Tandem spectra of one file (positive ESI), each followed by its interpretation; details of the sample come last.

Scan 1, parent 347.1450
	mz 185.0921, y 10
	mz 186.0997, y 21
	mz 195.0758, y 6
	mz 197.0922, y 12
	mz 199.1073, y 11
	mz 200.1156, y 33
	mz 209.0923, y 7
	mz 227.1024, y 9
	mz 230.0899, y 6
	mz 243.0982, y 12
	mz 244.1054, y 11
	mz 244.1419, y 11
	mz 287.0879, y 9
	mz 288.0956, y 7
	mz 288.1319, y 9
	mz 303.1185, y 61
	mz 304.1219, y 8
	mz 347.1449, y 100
Level 3: C14H22N2O8 | [M+H]+ | Porphyra-334 or isomer | CC(O)C(NC1=C(OC)C(=NCC(=O)O)CC(O)(CO)C1)C(=O)O. RT 19 s.
Peak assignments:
m/z 185.0921 C8H13N2O3+
m/z 195.0758 C9H11N2O3+
m/z 197.0922 C9H13N2O3+
m/z 199.1073 C9H15N2O3+
m/z 209.0923 C10H13N2O3+
m/z 227.1024 C10H15N2O4+
m/z 230.0899 C9H14N2O5+•
m/z 243.0982 C10H15N2O5+
m/z 244.1054 C10H16N2O5+•
m/z 287.0879 C11H15N2O7+ loss of C3H8O
m/z 288.1319 C12H20N2O6+•
m/z 303.1185 C12H19N2O7+ loss of C2H4O
m/z 347.1449 C14H23N2O8+ (precursor)

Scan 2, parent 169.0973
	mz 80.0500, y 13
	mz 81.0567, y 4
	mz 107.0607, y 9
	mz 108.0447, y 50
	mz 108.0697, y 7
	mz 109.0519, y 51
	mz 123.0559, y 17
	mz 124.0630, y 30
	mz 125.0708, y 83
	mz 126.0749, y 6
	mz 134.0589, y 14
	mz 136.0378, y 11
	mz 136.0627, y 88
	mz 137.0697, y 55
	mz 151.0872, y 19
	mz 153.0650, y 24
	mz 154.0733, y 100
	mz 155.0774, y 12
C8H13N2O2+; most likely C8H12N2O2 as [M+H]+. No structure assigned. Estimated probability 0.98. RT 20 s.
Peak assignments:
m/z 80.0500 C5H6N+ loss of C3H7NO2
m/z 107.0607 C6H7N2+ loss of C2H6O2
m/z 108.0447 C6H6NO+ loss of C2H7NO
m/z 109.0519 C6H7NO+•
m/z 123.0559 C6H7N2O+ loss of C2H6O
m/z 124.0630 C6H8N2O+•
m/z 125.0708 C6H9N2O+ loss of C2H4O
m/z 136.0627 C7H8N2O+•
m/z 151.0872 C8H11N2O+ loss of H2O
m/z 154.0733 C7H10N2O2+•

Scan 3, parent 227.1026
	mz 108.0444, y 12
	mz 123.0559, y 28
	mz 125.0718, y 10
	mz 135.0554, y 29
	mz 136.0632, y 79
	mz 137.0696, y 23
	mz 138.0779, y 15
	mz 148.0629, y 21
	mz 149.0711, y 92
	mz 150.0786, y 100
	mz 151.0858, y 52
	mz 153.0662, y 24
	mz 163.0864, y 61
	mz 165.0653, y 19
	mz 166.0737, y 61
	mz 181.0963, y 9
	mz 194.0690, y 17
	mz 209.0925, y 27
C10H15N2O4+; most likely C10H14N2O4 as [M+H]+. No structure assigned. Estimated probability 1.00. RT 26 s.
Peak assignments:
m/z 108.0444 C6H6NO+
m/z 123.0559 C6H7N2O+
m/z 125.0718 C6H9N2O+
m/z 135.0554 C7H7N2O+ loss of C3H8O3
m/z 136.0632 C7H8N2O+•
m/z 138.0779 C7H10N2O+•
m/z 148.0629 C8H8N2O+•
m/z 149.0711 C8H9N2O+ loss of C2H6O3
m/z 150.0786 C8H10N2O+•
m/z 151.0858 C8H11N2O+ loss of C2H4O3
m/z 153.0662 C7H9N2O2+ loss of C3H6O2
m/z 163.0864 C9H11N2O+ loss of CH2O2 + H2O
m/z 165.0653 C8H9N2O2+ loss of C2H6O2
m/z 166.0737 C8H10N2O2+•
m/z 194.0690 C9H10N2O3+•
m/z 209.0925 C10H13N2O3+ loss of H2O

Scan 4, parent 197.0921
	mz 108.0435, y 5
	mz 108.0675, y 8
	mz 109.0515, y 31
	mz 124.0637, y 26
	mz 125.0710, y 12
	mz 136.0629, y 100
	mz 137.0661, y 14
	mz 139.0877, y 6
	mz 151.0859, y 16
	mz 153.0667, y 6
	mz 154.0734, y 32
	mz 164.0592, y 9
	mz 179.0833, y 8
The ion is C9H13N2O3+. This ion alone may not settle the call. Estimated probability 0.94. RT 28 s.
Peak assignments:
m/z 108.0435 C6H6NO+ loss of C3H7NO2
m/z 109.0515 C6H7NO+•
m/z 124.0637 C6H8N2O+•
m/z 125.0710 C6H9N2O+ loss of C3H4O2
m/z 136.0629 C7H8N2O+•
m/z 139.0877 C7H11N2O+ loss of C2H2O2
m/z 151.0859 C8H11N2O+ loss of CH2O2
m/z 153.0667 C7H9N2O2+ loss of C2H4O
m/z 154.0734 C7H10N2O2+•

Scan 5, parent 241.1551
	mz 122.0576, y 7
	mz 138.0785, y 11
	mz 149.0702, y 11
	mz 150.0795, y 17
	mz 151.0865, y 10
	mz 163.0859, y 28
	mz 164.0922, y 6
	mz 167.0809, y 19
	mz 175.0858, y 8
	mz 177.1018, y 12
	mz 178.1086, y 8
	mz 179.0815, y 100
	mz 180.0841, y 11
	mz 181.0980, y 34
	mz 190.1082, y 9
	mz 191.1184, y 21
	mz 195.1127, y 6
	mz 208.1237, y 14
C12H21N2O3+; most likely C12H20N2O3 as [M+H]+. No structure assigned. Estimated probability 0.95. RT 68 s.
Peak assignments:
m/z 138.0785 C7H10N2O+•
m/z 150.0795 C8H10N2O+•
m/z 151.0865 C8H11N2O+ loss of C4H10O2
m/z 163.0859 C9H11N2O+ loss of C3H10O2
m/z 167.0809 C8H11N2O2+ loss of C4H10O
m/z 175.0858 C10H11N2O+ loss of C2H10O2
m/z 177.1018 C10H13N2O+ loss of C2H8O2
m/z 179.0815 C9H11N2O2+ loss of C3H10O
m/z 181.0980 C9H13N2O2+ loss of C3H8O
m/z 191.1184 C11H15N2O+ loss of CH6O2
m/z 195.1127 C10H15N2O2+ loss of C2H6O

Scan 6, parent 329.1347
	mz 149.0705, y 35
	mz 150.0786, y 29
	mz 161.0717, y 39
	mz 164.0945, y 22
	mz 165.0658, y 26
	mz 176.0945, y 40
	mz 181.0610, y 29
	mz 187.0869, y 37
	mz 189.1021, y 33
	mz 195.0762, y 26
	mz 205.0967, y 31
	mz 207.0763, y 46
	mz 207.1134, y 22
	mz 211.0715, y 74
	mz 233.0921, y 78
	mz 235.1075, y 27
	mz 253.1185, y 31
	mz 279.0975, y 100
C14H21N2O7+; most likely C14H20N2O7 as [M+H]+. No structure assigned. Estimated probability 0.92. RT 175 s.
Ranked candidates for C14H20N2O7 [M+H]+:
CC=C(NC1=C(OC)C(=NCC(=O)O)CC(O)(CO)C1)C(=O)O 21%
COC1=C(NC(C(=O)O)C(C)O)C=C(CO)CC1=NCC(=O)O (in silico) 7%
something else 72%
Peak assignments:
m/z 149.0705 C8H9N2O+
m/z 150.0786 C8H10N2O+•
m/z 161.0717 C9H9N2O+
m/z 164.0945 C9H12N2O+•
m/z 165.0658 C8H9N2O2+
m/z 176.0945 C10H12N2O+•
m/z 181.0610 C8H9N2O3+
m/z 187.0869 C11H11N2O+
m/z 189.1021 C11H13N2O+
m/z 195.0762 C9H11N2O3+
m/z 205.0967 C11H13N2O2+
m/z 207.0763 C10H11N2O3+
m/z 207.1134 C11H15N2O2+
m/z 211.0715 C9H11N2O4+
m/z 233.0921 C12H13N2O3+ loss of C2H8O4
m/z 235.1075 C12H15N2O3+ loss of C2H6O4
m/z 253.1185 C12H17N2O4+ loss of C2H4O3
m/z 279.0975 C13H15N2O5+ loss of CH6O2

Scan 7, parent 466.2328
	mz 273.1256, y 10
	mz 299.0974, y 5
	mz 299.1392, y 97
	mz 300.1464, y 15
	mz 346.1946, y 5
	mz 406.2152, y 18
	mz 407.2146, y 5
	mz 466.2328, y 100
The ion is C26H32N3O5+. Estimated probability 0.97. RT 288 s.
Peak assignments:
m/z 299.1392 C17H19N2O3+
m/z 300.1464 C17H20N2O3+•
m/z 466.2328 C26H32N3O5+ (precursor)

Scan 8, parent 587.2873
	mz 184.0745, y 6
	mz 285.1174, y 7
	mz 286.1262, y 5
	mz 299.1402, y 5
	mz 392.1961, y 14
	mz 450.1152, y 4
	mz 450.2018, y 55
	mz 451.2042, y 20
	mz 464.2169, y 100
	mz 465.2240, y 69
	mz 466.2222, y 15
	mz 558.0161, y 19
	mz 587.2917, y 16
C33H39N4O6+; most likely C33H38N4O6 as [M+H]+. No structure assigned. Estimated probability 0.98. RT 307 s.
Ranked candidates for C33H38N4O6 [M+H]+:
C=CC1=C(C)C(Cc2[nH]c(C=c3[nH]c(=CC4=NC(=O)C(C)C4=CC)c(C)c3CCC(=O)O)c(CCC(=O)O)c2C)NC1=O 30%
something else 70%
Peak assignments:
m/z 299.1402 C17H19N2O3+
m/z 392.1961 C23H26N3O3+
m/z 450.2018 C25H28N3O5+
m/z 464.2169 C26H30N3O5+
m/z 587.2917 C33H39N4O6+ (precursor)

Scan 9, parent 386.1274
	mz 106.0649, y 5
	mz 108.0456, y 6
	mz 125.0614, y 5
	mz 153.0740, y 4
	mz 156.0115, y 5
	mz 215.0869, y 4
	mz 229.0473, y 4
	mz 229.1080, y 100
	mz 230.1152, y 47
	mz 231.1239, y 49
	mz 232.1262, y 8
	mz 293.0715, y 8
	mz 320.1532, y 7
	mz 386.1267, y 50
C18H20N5O3S+; most likely C18H19N5O3S as [M+H]+. No structure assigned. Likely class: Benzene and substituted derivatives. Estimated probability 0.99. RT 354 s.
Ranked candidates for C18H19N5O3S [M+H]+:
Nc1ccc(S(=O)(=O)Nc2nc3ccccc3nc2N2CCOCC2)cc1 11%
something else 89%
Peak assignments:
m/z 106.0649 C7H8N+
m/z 153.0740 C9H13S+
m/z 156.0115 C6H6NO2S+
m/z 229.1080 C12H13N4O+
m/z 231.1239 C12H15N4O+
m/z 293.0715 C12H13N4O3S+ loss of C6H7N
m/z 386.1267 C18H20N5O3S+ (precursor)

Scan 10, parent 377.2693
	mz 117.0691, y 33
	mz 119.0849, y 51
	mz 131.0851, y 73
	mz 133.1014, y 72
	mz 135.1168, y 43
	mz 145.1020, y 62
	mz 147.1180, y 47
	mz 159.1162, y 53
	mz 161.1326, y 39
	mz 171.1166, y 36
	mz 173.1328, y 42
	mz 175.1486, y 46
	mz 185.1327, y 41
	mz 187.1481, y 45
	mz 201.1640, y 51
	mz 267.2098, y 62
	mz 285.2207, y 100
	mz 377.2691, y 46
The ion is C23H37O4+. Estimated probability 0.99. RT 416 s.
Peak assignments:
m/z 117.0691 C9H9+
m/z 119.0849 C9H11+
m/z 131.0851 C10H11+
m/z 133.1014 C10H13+
m/z 135.1168 C10H15+
m/z 145.1020 C11H13+
m/z 159.1162 C12H15+
m/z 161.1326 C12H17+
m/z 171.1166 C13H15+
m/z 173.1328 C13H17+
m/z 175.1486 C13H19+
m/z 185.1327 C14H17+
m/z 187.1481 C14H19+
m/z 201.1640 C15H21+
m/z 267.2098 C20H27+
m/z 285.2207 C20H29O+ loss of C3H8O3
m/z 377.2691 C23H37O4+ (precursor)

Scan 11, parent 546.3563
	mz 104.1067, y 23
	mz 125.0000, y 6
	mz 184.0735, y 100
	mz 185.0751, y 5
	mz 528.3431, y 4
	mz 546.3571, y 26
LPC 20:3, C28H52NO7P, [M+H]+; lysophosphatidylcholine by its class-specific fragments. Double-bond position and branching are not determined. RT 426 s.
Peak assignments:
m/z 104.1067 C5H14NO+
m/z 125.0000 C2H6O4P+
m/z 184.0735 C5H15NO4P+
m/z 528.3431 C28H51NO6P+ loss of H2O
m/z 546.3571 C28H53NO7P+ (precursor)

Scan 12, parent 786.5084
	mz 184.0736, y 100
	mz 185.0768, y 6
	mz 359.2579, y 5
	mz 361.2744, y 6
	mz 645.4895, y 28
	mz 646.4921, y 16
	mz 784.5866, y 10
The ion is C45H73NO8P+. Estimated probability 0.97. RT 595 s.
Peak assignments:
m/z 184.0736 C5H15NO4P+
m/z 359.2579 C23H35O3+
m/z 361.2744 C23H37O3+
m/z 645.4895 C43H65O4+

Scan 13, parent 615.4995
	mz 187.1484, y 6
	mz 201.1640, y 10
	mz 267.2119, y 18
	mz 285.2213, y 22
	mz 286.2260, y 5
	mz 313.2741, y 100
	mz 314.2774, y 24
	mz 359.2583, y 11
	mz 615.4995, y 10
C39H67O5+; most likely C39H66O5 as [M+H]+. No structure assigned. Estimated probability 0.98. RT 610 s.
Peak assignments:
m/z 187.1484 C14H19+
m/z 201.1640 C15H21+
m/z 267.2119 C20H27+
m/z 285.2213 C20H29O+
m/z 313.2741 C19H37O3+
m/z 359.2583 C23H35O3+
m/z 615.4995 C39H67O5+ (precursor)

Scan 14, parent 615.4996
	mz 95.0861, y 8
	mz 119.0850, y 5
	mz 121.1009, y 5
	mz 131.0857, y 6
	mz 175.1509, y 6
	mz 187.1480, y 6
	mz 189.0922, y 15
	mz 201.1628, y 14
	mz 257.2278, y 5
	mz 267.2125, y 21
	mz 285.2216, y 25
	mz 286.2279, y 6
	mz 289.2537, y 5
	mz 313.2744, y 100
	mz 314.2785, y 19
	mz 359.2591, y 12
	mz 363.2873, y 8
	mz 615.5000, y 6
C39H67O5+; most likely C39H66O5 as [M+H]+. No structure assigned. Estimated probability 0.96. RT 645 s.
Peak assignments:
m/z 95.0861 C7H11+
m/z 119.0850 C9H11+
m/z 121.1009 C9H13+
m/z 131.0857 C10H11+
m/z 187.1480 C14H19+
m/z 257.2278 C19H29+
m/z 285.2216 C20H29O+
m/z 289.2537 C20H33O+
m/z 313.2744 C19H37O3+
m/z 359.2591 C23H35O3+
m/z 615.5000 C39H67O5+ (precursor)

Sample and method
Source given for the study: food metagenome
Acquired on: maXis
Run details: method: C18 reverse phase UHPLC, ESI positive, Bruker maXis impact HD; extract: ethanol-water (19:1); setting: solid material, frozen; material: Seaweed_cooked_NS_as_to_fat_added_in_cooking; food category: food_source_NOS
Dataset: GFOP - Food - Beverage - Data set 1
Keywords: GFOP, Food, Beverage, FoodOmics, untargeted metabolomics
